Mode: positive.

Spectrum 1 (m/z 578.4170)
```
578.4173;41 C30H61NO7P+ precursor
560.4116;6
185.0748;5
184.0732;100 C5H15NO4P+
104.1070;21 C5H14NO+
```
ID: LPC 22:1, C30H60NO7P, [M+H]+; lysophosphatidylcholine by its class-specific fragments. Eluted at 505 s.

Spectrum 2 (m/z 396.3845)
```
396.3817;16 C25H50NO2+ precursor
338.3139;23
337.3105;100 C22H41O2+ (loss of C3H9N)
135.1189;5
```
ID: Composition C25H50NO2+; not identified further. Confidence 0.98. Eluted at 518 s.

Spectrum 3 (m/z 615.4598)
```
615.4586;100 C36H64NaO6+ precursor
613.4779;30
613.4486;31
612.4301;6
336.2214;14
335.2198;77 C18H32NaO4+
333.2015;7
317.2093;10 C18H30NaO3+
261.2216;10 C18H29O+
235.1285;10
```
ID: Composition C36H64NaO6+; not identified further. Confidence 0.91. Eluted at 577 s.

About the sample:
Source given for the study: food metagenome
Acquired on: maXis
Study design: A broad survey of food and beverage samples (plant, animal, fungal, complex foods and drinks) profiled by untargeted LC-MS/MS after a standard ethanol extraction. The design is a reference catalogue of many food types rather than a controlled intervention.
Setting: solid material, frozen
Food category: food_source_plant
Method: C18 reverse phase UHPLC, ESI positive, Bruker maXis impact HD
Material: Quinoa_raw
Extract: ethanol-water (19:1)
Project: GFOP - Food - Beverage - Data set 1
Keywords: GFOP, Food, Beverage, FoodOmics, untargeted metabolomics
